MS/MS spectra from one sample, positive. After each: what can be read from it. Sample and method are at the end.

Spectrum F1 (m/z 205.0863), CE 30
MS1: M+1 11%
149.0235 (100, C8H5O3+)
Annotation?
Ion formula C12H13O3+; adduct and structure open. (p = 0.96). It comes off at 10.2 min.

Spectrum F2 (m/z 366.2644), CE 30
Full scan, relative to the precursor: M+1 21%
88.1122 (100, C5H14N+)
What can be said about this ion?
Ion formula C21H36NO4+; adduct and structure open. (p = 0.92). It comes off at 10.2 min.

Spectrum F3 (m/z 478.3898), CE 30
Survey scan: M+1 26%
88.1122 (100, C5H14N+), 213.9416 (4)
Identity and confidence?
Ion formula C29H52NO4+; adduct and structure open. (p = 0.93). It comes off at 10.2 min.

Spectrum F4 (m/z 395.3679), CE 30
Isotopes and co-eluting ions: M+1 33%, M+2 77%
81.0702 (16, C6H9+), 83.0857 (12, C6H11+), 95.0855 (27, C7H11+), 97.1016 (18, C7H13+), 107.0857 (13, C8H11+), 109.1015 (23, C8H13+), 121.1010 (14, C9H13+), 123.1168 (16, C9H15+), 133.1011 (10, C10H13+), 135.1169 (10, C10H15+), 147.1171 (13, C11H15+), 149.1331 (13, C11H17+), 159.1167 (9, C12H15+), 161.1329 (13, C12H17+), 163.1475 (15, C12H19+), 173.1328 (11, C13H17+), 175.1484 (12, C13H19+), 177.1640 (10, C13H21+), 187.1481 (8, C14H19+), 189.1638 (10, C14H21+), 203.1801 (8, C15H23+), 215.1796 (10, C16H23+), 217.1949 (15, C16H25+), 229.1954 (22, C17H25+), 271.2421 (11, C20H31+), 313.2879 (15), 325.2887 (10, C24H37+), 395.3674 (100, C29H47+ precursor)
Annotation?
Ion formula C29H47+; adduct and structure open. May be an in-source fragment. (p = 0.99). It comes off at 10.2 min.

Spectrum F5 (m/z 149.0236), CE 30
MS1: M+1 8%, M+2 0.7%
93.0336 (2, C6H5O+), 111.0438 (1), 121.0285 (22, C7H5O2+), 121.0395 (6), 149.0235 (100, C8H5O3+ precursor)
Which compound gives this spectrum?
Ion formula C8H5O3+; adduct and structure open. (p = 1.00). It comes off at 10.2 min.

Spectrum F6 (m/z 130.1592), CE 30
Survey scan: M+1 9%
74.0968 (12, C4H12N+), 88.1122 (53, C5H14N+), 130.1592 (100, C8H20N+ precursor)
Which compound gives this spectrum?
Ion formula C8H20N+; adduct and structure open. (p = 1.00). It comes off at 10.2 min.

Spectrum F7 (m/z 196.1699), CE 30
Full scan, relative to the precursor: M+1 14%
81.0699 (1, C6H9+), 84.0446 (1, C4H6NO+), 95.0857 (1, C7H11+), 196.1698 (100, C12H22NO+ precursor)
What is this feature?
Ion formula C12H22NO+; adduct and structure open. (p = 1.00). It comes off at 10.2 min.

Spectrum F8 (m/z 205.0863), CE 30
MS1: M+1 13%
149.0235 (100, C8H5O3+)
Which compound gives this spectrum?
Ion formula C12H13O3+; adduct and structure open. (p = 1.00). It comes off at 10.2 min.

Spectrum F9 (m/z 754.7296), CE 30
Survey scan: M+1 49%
71.0857 (15, C5H11+), 81.0700 (8, C6H9+), 83.0856 (6, C6H11+), 85.1013 (13, C6H13+), 95.0856 (11, C7H11+), 97.1014 (6, C7H13+), 109.1013 (7, C8H13+), 111.1170 (4), 123.1172 (4), 369.3369 (3), 397.3679 (100, C25H49O3+), 425.3983 (3), 719.6918 (46, C47H91O4+)
What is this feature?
Fragments are those of a diacylglycerol. Mass fits DG 22:0_22:0, C47H92O5, as [M+NH4]+. Branching and the place of the chain on the backbone are not determined. It comes off at 10.2 min.

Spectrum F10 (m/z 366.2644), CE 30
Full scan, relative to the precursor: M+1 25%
88.1122 (100, C5H14N+)
What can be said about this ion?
Ion formula C21H36NO4+; adduct and structure open. (p = 0.92). It comes off at 10.2 min.

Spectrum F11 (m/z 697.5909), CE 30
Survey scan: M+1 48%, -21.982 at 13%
301.2139 (4, C18H30NaO2+), 303.2304 (2, C18H32NaO2+), 697.5901 (100, C47H78NaO2+ precursor)
Best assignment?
C47H78NaO2+; most likely C47H78O2 as [M+Na]+. No structure assigned. This ion alone may not settle the call. (p = 0.92). It comes off at 10.2 min.

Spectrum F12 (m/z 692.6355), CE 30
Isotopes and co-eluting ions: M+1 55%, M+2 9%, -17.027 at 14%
81.0700 (24, C6H9+), 83.0857 (15, C6H11+), 93.0700 (8, C7H9+), 95.0856 (28, C7H11+), 97.1014 (12, C7H13+), 107.0855 (12, C8H11+), 109.1013 (27, C8H13+), 119.0858 (8, C9H11+), 121.1016 (14, C9H13+), 123.1169 (14, C9H15+), 133.1012 (9, C10H13+), 135.1170 (23, C10H15+), 137.1330 (9, C10H17+), 147.1170 (26, C11H15+), 149.1329 (22, C11H17+), 161.1325 (27, C12H17+), 163.1484 (11, C12H19+), 175.1485 (19, C13H19+), 189.1642 (13, C14H21+), 203.1799 (13, C15H23+), 215.1798 (14, C16H23+), 217.1950 (8, C16H25+), 229.1949 (9, C17H25+), 243.2107 (9, C18H27+), 257.2276 (12, C19H29+), 313.2885 (8, C23H37+), 395.3674 (30, C29H47+), 397.3831 (100, C29H49+)
Best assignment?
C47H82NO2+; most likely C47H78O2 as [M+NH4]+. No structure assigned. Likely class: Steroids and steroid derivatives. (p = 0.98). It comes off at 10.2 min.
Ranked candidates for C47H78O2 [M+NH4]+: CCCCCC=CCC=CCC=CCCCCC(=O)OC1CCC2(C)C(=CCC3C2CCC2(C)C(C(C)CCC(CC)C(C)C)CCC32)C1, p=48%; something else, p=52%

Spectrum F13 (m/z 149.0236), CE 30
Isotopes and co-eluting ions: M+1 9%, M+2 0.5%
93.0338 (1, C6H5O+), 111.0441 (1), 121.0285 (24, C7H5O2+), 121.0396 (6), 149.0236 (100, C8H5O3+ precursor)
Annotation?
Ion formula C8H5O3+; adduct and structure open. (p = 1.00). It comes off at 10.3 min.

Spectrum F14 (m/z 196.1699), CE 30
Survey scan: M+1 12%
81.0700 (1, C6H9+), 84.0446 (1, C4H6NO+), 95.0857 (1, C7H11+), 196.1698 (100, C12H22NO+ precursor)
Identity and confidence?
Ion formula C12H22NO+; adduct and structure open. (p = 1.00). It comes off at 10.3 min.

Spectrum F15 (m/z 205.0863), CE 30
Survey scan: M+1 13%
149.0235 (100, C8H5O3+)
What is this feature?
Ion formula C12H13O3+; adduct and structure open. (p = 0.97). It comes off at 10.3 min.

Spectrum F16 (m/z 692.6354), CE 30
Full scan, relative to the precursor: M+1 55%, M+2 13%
71.0857 (5, C5H11+), 81.0700 (8, C6H9+), 83.0856 (5, C6H11+), 85.1013 (6, C6H13+), 93.0699 (4), 95.0857 (11, C7H11+), 97.1014 (4, C7H13+), 107.0857 (4, C8H11+), 109.1013 (12, C8H13+), 111.1170 (4, C8H15+), 119.0857 (3), 121.1014 (7, C9H13+), 123.1169 (6, C9H15+), 133.1015 (4, C10H13+), 135.1169 (14, C10H15+), 147.1170 (20, C11H15+), 149.1328 (9, C11H17+), 161.1326 (19, C12H17+), 163.1481 (4), 175.1485 (11, C13H19+), 189.1640 (5, C14H21+), 203.1796 (6, C15H23+), 215.1797 (6, C16H23+), 229.1953 (3), 243.2109 (6, C18H27+), 257.2266 (5, C19H29+), 315.3049 (3), 397.3832 (100, C29H49+)
Which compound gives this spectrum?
C47H82NO2+; most likely C47H78O2 as [M+NH4]+. No structure assigned. (p = 0.99). It comes off at 10.3 min.
Ranked candidates for C47H78O2 [M+NH4]+: CCCCCC=CCC=CCC=CCCCCC(=O)OC1CCC2(C)C(=CCC3C2CCC2(C)C(C(C)CCC(CC)C(C)C)CCC32)C1, p=48%; something else, p=52%

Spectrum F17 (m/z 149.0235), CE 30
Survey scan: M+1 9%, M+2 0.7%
93.0337 (3, C6H5O+), 111.0440 (2), 121.0285 (25, C7H5O2+), 121.0396 (6), 149.0235 (100, C8H5O3+ precursor)
What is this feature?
Ion formula C8H5O3+; adduct and structure open. (p = 1.00). It comes off at 10.3 min.

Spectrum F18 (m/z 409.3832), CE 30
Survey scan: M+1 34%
81.0700 (45, C6H9+), 83.0856 (15, C6H11+), 93.0700 (17, C7H9+), 95.0857 (69, C7H11+), 97.1013 (12, C7H13+), 107.0856 (33, C8H11+), 109.1013 (71, C8H13+), 119.0856 (11, C9H11+), 121.1013 (37, C9H13+), 123.1169 (37, C9H15+), 133.1012 (17, C10H13+), 135.1168 (37, C10H15+), 137.1329 (14, C10H17+), 147.1169 (22, C11H15+), 149.1326 (45, C11H17+), 161.1329 (15, C12H17+), 163.1483 (24, C12H19+), 175.1482 (11, C13H19+), 177.1641 (23, C13H21+), 189.1636 (19, C14H21+), 191.1795 (34, C14H23+), 203.1797 (36, C15H23+), 205.1952 (19, C15H25+), 217.1956 (26, C16H25+), 231.2113 (15, C17H27+), 285.2578 (11, C21H33+), 327.3046 (10, C24H39+), 409.3833 (100, C30H49+ precursor)
Identity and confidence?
Ion formula C30H49+; adduct and structure open. (p = 1.00). It comes off at 10.3 min.

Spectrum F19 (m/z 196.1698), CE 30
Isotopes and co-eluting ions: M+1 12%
81.0701 (1, C6H9+), 84.0446 (1, C4H6NO+), 95.0859 (1, C7H11+), 196.1698 (100, C12H22NO+ precursor)
Annotation?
Ion formula C12H22NO+; adduct and structure open. (p = 1.00). It comes off at 10.3 min.

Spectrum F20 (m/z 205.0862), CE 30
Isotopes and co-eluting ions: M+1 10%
149.0235 (100, C8H5O3+)
What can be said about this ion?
Ion formula C12H13O3+; adduct and structure open. (p = 0.96). It comes off at 10.3 min.

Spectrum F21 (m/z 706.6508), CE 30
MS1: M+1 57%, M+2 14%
81.0700 (54, C6H9+), 83.0856 (16, C6H11+), 93.0700 (22, C7H9+), 95.0856 (88, C7H11+), 97.1013 (16, C7H13+), 105.0701 (14, C8H9+), 107.0856 (47, C8H11+), 109.1013 (100, C8H13+), 119.0857 (16, C9H11+), 121.1013 (49, C9H13+), 123.1169 (47, C9H15+), 133.1012 (22, C10H13+), 135.1169 (54, C10H15+), 137.1328 (19, C10H17+), 147.1170 (33, C11H15+), 149.1327 (70, C11H17+), 161.1326 (23, C12H17+), 163.1482 (38, C12H19+), 175.1483 (19, C13H19+), 177.1639 (38, C13H21+), 189.1639 (26, C14H21+), 191.1795 (61, C14H23+), 203.1797 (80, C15H23+), 205.1954 (32, C15H25+), 217.1953 (42, C16H25+), 231.2112 (16, C17H27+), 285.2578 (13, C21H33+), 409.3832 (99, C30H49+)
Annotation?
C48H84NO2+; most likely C48H80O2 as [M+NH4]+. No structure assigned. Likely class: Steroids and steroid derivatives. (p = 0.90). It comes off at 10.3 min.

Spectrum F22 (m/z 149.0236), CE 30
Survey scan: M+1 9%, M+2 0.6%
93.0336 (2, C6H5O+), 121.0285 (24, C7H5O2+), 121.0395 (5), 149.0235 (100, C8H5O3+ precursor)
What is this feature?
Ion formula C8H5O3+; adduct and structure open. (p = 1.00). It comes off at 10.4 min.

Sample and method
Organism or sample type: Arabidopsis thaliana
MS platform: Thermo Q Exactive HF hybrid Orbitrap
Material: plant tissue
Method: lipidomics, CSH C18, positive mode
Project: Arabidopsis Nit1 knockout metabolomics
Accession: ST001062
